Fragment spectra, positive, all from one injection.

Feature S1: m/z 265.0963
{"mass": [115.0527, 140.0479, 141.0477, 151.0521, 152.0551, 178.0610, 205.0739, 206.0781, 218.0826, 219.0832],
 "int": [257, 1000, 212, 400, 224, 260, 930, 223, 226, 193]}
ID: Ion C16H13N2O2+, likely [M+H]+ of C16H12N2O2; structure open. Estimated probability 0.96. Eluted at 77 s.
Possible structures for C16H12N2O2 [M+H]+ (probability): Perlolyrine, OCc1ccc(-c2nccc3c2[nH]c2ccccc23)o1: 22% | 2-(1H-indolizino[8,7-b]indol-2-yl)acetic acid, O=C(O)CC1=Cn2ccc3c4ccccc4nc-3c2C1: 7% | [2-(9H-pyrido[3,4-b]indol-1-yl)furan-3-yl]methanol, OCc1ccoc1-c1nccc2c1[nH]c1ccccc12: 3% | other: 68%
Fragment ions: m/z 205.0739 C14H9N2+ | m/z 151.0521 C12H7+ | m/z 140.0479 C10H6N+ | m/z 115.0527 C9H7+

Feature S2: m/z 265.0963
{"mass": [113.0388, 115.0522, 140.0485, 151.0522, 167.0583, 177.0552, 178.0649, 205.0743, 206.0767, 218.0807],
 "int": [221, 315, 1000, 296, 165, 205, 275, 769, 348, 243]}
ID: Ion C16H13N2O2+, likely [M+H]+ of C16H12N2O2; structure open. Estimated probability 0.96. Eluted at 78 s.
Possible structures for C16H12N2O2 [M+H]+ (probability): Perlolyrine, OCc1ccc(-c2nccc3c2[nH]c2ccccc23)o1: 21% | 2-(1H-indolizino[8,7-b]indol-2-yl)acetic acid, O=C(O)CC1=Cn2ccc3c4ccccc4nc-3c2C1: 7% | [2-(9H-pyrido[3,4-b]indol-1-yl)furan-3-yl]methanol, OCc1ccoc1-c1nccc2c1[nH]c1ccccc12: 3% | other: 69%
Fragment ions: m/z 205.0743 C14H9N2+ | m/z 178.0649 C13H8N+ | m/z 167.0583 C11H7N2+ | m/z 151.0522 C12H7+ | m/z 140.0485 C10H6N+ | m/z 113.0388 C9H5+

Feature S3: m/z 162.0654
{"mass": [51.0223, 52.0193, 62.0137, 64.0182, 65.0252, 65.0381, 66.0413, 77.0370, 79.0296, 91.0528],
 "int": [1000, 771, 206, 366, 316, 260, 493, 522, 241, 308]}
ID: Best ion formula, uncertain: C8H8N3O+. Estimated probability 0.61. Eluted at 54 s.
Possible structures for C8H7N3O [M+H]+ (probability): 1-(iminomethylidene)-3-phenylurea, N=C=NC(=O)Nc1ccccc1: 11% | other: 89%
Fragment ions: m/z 91.0528 C7H7+ | m/z 79.0296 C4H3N2+ | m/z 77.0370 C6H5+ | m/z 65.0381 C5H5+ | m/z 64.0182 C4H2N+ | m/z 52.0193 C3H2N+ | m/z 51.0223 C4H3+

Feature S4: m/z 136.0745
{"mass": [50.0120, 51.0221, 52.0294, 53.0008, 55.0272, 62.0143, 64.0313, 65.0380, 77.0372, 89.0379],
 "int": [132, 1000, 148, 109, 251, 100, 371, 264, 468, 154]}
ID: The ion is C8H10NO+. Estimated probability 1.00. Eluted at 61 s.
Fragment ions: m/z 89.0379 C7H5+ | m/z 77.0372 C6H5+ | m/z 65.0380 C5H5+ | m/z 53.0008 C3HO+ | m/z 51.0221 C4H3+

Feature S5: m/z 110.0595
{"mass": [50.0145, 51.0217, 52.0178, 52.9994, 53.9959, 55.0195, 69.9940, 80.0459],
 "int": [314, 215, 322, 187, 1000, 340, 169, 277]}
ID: Ion C6H8NO+, likely [M+H]+ of C6H7NO; structure open. Estimated probability 0.92. Eluted at 31 s.
Fragment ions: m/z 53.9959 C2NO+ | m/z 52.0178 C3H2N+ | m/z 51.0217 C4H3+

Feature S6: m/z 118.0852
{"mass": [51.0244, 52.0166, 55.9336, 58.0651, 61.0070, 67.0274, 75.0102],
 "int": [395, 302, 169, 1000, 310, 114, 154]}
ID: The ion is C5H12NO2+. Estimated probability 0.91. Eluted at 47 s.
Fragment ions: m/z 58.0651 C3H8N+ | m/z 52.0166 C3H2N+ | m/z 51.0244 C4H3+

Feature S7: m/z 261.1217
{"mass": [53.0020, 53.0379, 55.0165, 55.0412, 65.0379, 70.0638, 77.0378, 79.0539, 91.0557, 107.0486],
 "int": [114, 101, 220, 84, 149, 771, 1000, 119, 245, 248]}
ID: cyclo(tyrosyl-prolyl), O=C1NC(Cc2ccc(O)cc2)C(=O)N2CCCC12 or a close isomer (C14H16N2O3, [M+H]+). Likely class: Carboxylic acids and derivatives. Estimated probability 0.91. Eluted at 62 s.
Possible structures for C14H16N2O3 [M+H]+ (probability): cyclo(tyrosyl-prolyl), O=C1NC(Cc2ccc(O)cc2)C(=O)N2CCCC12: 91% | other: 9%
Fragment ions: m/z 107.0486 C7H7O+ | m/z 79.0539 C6H7+ | m/z 77.0378 C6H5+ | m/z 70.0638 C4H8N+ | m/z 65.0379 C5H5+ | m/z 55.0165 C3H3O+ | m/z 53.0379 C4H5+ | m/z 53.0020 C3HO+

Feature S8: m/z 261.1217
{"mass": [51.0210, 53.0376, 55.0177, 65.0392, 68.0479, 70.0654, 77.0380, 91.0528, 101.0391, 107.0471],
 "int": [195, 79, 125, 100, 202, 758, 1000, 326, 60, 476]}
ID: cyclo(tyrosyl-prolyl), O=C1NC(Cc2ccc(O)cc2)C(=O)N2CCCC12 or a close isomer (C14H16N2O3, [M+H]+). Likely class: Carboxylic acids and derivatives. Estimated probability 0.92. Eluted at 61 s.
Possible structures for C14H16N2O3 [M+H]+ (probability): cyclo(tyrosyl-prolyl), O=C1NC(Cc2ccc(O)cc2)C(=O)N2CCCC12: 92% | other: 8%
Fragment ions: m/z 101.0391 C8H5+ | m/z 91.0528 C7H7+ | m/z 77.0380 C6H5+ | m/z 70.0654 C4H8N+ | m/z 68.0479 C4H6N+ | m/z 65.0392 C5H5+ | m/z 55.0177 C3H3O+ | m/z 53.0376 C4H5+

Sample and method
Species: Antarctic bacteria
Instrument: Agilent QTOF
Preparation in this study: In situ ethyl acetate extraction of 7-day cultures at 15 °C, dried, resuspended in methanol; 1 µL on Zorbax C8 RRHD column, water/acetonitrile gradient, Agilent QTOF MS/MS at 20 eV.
Medium: IMA
Dataset: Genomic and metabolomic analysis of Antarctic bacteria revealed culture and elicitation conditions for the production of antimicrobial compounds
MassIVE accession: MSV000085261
